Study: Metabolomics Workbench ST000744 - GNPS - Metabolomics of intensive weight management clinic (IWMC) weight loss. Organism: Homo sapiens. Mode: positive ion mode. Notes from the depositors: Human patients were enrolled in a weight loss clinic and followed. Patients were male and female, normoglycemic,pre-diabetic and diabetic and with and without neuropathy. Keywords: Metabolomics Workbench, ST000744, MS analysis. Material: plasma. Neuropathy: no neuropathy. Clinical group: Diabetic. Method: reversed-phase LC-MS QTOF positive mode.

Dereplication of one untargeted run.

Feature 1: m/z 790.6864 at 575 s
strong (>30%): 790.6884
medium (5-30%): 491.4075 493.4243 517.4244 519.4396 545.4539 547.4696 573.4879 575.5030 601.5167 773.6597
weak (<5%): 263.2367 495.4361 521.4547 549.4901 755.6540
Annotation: [M+NH4]+ of TG 46:3, C49H88O6 (rule-based lipid annotation). Sum composition; the individual chains are not resolved.
Annotated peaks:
  263.2367 = C18H31O+
  491.4075 = C31H55O4+
  493.4243 = C31H57O4+
  517.4244 = C33H57O4+
  519.4396 = C33H59O4+
  521.4547 = C33H61O4+
  545.4539 = C35H61O4+
  547.4696 = C35H63O4+
  573.4879 = C37H65O4+
  575.5030 = C37H67O4+
  601.5167 = C39H69O4+
  755.6540 = C49H87O5+ (H2O + NH3 lost)
  773.6597 = C49H89O6+ (NH3 lost)
  790.6884 = C49H92NO6+ precursor

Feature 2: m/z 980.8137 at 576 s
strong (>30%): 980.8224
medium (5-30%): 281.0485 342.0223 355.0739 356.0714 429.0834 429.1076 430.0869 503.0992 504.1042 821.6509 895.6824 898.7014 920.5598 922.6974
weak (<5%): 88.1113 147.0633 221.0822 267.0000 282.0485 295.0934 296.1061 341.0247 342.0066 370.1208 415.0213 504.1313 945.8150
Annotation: No annotation.

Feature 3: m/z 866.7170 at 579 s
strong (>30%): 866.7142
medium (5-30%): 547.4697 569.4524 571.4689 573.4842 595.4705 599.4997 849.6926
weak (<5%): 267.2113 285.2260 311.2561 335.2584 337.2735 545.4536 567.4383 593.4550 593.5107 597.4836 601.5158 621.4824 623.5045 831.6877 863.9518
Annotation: triacylglycerol; TG 52:7; C55H92O6; [M+NH4]+.
Annotated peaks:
  267.2113 = C20H27+
  311.2561 = C19H35O3+
  335.2584 = C21H35O3+
  337.2735 = C21H37O3+
  545.4536 = C35H61O4+
  547.4697 = C35H63O4+
  567.4383 = C37H59O4+
  569.4524 = C37H61O4+
  571.4689 = C37H63O4+
  573.4842 = C37H65O4+
  593.4550 = C39H61O4+
  593.5107 = C37H69O5+
  595.4705 = C39H63O4+
  597.4836 = C39H65O4+
  599.4997 = C39H67O4+
  601.5158 = C39H69O4+
  623.5045 = C41H67O4+
  831.6877 = C55H91O5+ (H2O + NH3 lost)
  849.6926 = C55H93O6+ (NH3 lost)
  866.7142 = C55H96NO6+ precursor
